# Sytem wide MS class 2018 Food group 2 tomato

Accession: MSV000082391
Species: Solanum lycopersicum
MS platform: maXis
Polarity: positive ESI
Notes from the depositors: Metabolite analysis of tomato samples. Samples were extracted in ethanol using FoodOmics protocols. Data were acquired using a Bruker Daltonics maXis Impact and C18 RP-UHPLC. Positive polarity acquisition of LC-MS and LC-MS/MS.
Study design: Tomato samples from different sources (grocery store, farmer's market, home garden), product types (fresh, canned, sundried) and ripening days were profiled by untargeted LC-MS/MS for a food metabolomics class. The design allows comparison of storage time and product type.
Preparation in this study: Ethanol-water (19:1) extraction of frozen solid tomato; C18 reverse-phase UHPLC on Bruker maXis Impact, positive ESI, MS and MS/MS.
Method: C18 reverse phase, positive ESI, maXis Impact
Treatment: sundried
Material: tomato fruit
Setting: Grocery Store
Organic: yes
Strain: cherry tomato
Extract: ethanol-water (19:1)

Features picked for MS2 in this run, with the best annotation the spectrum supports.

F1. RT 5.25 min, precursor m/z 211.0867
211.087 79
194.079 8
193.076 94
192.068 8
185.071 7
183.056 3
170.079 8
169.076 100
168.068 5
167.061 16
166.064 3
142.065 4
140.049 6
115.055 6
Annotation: Level 2: 1-acetyl beta carboline | C13H10N2O | [M+H]+ | CC(=O)c1nccc2c1[nH]c1ccccc12. Compound class: Alkaloids and derivatives / Harmala alkaloids.

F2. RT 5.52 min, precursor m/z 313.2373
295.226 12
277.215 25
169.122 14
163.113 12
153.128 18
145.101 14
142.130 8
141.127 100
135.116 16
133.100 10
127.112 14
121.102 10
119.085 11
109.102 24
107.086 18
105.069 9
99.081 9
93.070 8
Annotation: Composition C18H33O4+; not identified further.

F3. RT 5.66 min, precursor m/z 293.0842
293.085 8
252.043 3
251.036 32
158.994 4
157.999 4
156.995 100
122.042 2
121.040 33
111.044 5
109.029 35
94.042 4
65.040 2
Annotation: 4-((4-Isopropoxyphenyl)sulfonyl)phenol, CC(C)Oc1ccc(S(=O)(=O)c2ccc(O)cc2)cc1; C15H16O4S, [M+H]+. No standard was run. Likely class: Benzene and substituted derivatives.
Chance of each structure for C15H16O4S [M+H]+: 4-((4-Isopropoxyphenyl)sulfonyl)phenol, CC(C)Oc1ccc(S(=O)(=O)c2ccc(O)cc2)cc1: 90% | other: 10%

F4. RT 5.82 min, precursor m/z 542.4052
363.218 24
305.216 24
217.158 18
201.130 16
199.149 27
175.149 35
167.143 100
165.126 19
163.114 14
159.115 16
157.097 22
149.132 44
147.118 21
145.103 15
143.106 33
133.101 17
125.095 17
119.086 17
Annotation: Composition C30H56NO7+; not identified further.

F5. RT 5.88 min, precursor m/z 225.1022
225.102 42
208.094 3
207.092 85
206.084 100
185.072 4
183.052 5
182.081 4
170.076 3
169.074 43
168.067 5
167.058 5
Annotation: Composition C14H13N2O+; not identified further.

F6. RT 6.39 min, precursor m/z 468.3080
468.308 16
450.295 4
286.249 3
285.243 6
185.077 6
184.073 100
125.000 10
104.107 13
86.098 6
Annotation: Lipid: LPC 14:0 (C22H46NO7P, [M+H]+).

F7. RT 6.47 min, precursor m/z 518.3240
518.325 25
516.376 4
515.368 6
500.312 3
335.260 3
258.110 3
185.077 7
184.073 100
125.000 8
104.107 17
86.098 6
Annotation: Level 3: LPC 18:3 | C26H48NO7P | [M+H]+.

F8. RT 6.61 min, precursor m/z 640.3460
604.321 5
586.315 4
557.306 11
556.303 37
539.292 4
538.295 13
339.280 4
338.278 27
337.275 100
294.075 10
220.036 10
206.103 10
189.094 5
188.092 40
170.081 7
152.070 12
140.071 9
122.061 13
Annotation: C29H55NO12P+; most likely C29H54NO12P as [M+H]+. No structure assigned. Likely class: Glycerophospholipids.
Chance of each structure for C29H54NO12P [M+H]+: CCCCCC=CCC=CCCCCCCCC(=O)OCC(O)COP(=O)(O)OCCNCC1(O)OCC(O)C(O)C1O: 44% | CCCCCC=CCC=CCCCCCCCC(=O)OC(CO)COP(=O)(O)OCCNCC1(O)OCC(O)C(O)C1O: 27% | Hexosyl LPE 18:2, CCCCCC=CCC=CCCCCCCCC(=O)OC(CO)COP(=O)(O)OCCNC1OC(CO)C(O)C(O)C1O: 6% | other: 23%

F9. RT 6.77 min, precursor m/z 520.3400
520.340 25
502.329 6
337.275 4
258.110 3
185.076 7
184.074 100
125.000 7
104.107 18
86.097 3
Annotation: lysophosphatidylcholine; LPC 18:2; C26H50NO7P; [M+H]+.

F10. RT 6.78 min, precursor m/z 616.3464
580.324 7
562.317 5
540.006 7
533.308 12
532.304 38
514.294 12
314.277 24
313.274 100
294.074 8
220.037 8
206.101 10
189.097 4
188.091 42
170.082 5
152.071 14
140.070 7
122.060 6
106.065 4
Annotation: C27H55NO12P+; most likely C27H54NO12P as [M+H]+. No structure assigned. Likely class: Glycerophospholipids.
Chance of each structure for C27H54NO12P [M+H]+: CCCCCCCCCCCCCCCC(=O)OCC(O)COP(=O)(O)OCCNCC1(O)OCC(O)C(O)C1O: 41% | CCCCCCCCCCCCCCCC(=O)OC(CO)COP(=O)(O)OCCNCC1(O)OCC(O)C(O)C1O: 13% | other: 46%

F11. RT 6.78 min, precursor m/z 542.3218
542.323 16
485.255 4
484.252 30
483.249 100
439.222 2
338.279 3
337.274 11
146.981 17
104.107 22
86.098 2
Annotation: C26H50NNaO7P+; most likely C26H50NO7P as [M+Na]+. No structure assigned. Likely class: Glycerophospholipids.

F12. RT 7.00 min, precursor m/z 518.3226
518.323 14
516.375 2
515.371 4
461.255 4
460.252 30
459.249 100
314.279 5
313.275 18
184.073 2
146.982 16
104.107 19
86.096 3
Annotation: Composition C24H50NNaO7P+; not identified further. Likely class: Glycerophospholipids.

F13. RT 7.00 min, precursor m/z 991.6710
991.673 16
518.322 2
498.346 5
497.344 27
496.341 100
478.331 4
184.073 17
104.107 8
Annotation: Composition C48H101N2O14P2+; not identified further. Likely class: Glycerophospholipids.

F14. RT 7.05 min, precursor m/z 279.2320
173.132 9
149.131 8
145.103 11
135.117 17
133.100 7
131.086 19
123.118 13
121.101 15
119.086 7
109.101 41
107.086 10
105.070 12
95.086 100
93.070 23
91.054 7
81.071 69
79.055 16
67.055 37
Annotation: Composition C18H31O2+; not identified further. Likely class: Fatty Acyls.

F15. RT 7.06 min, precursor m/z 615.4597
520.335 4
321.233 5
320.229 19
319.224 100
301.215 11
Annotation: Composition C36H64NaO6+; not identified further. Likely class: Fatty Acyls.

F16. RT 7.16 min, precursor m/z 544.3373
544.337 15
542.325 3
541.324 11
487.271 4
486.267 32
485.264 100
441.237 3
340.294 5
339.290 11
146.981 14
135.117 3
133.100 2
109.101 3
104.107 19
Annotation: C26H52NNaO7P+; most likely C26H52NO7P as [M+Na]+. No structure assigned. Likely class: Glycerophospholipids.

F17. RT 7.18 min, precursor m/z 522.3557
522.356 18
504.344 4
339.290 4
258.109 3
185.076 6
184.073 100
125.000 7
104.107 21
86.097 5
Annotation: Level 3: LPC 18:1 | C26H52NO7P | [M+H]+.

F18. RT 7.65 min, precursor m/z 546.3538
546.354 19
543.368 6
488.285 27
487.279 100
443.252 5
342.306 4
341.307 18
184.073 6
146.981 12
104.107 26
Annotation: LPC 18:0, C26H54NO7P, [M+Na]+ (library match). Class: lysophosphatidylcholine.
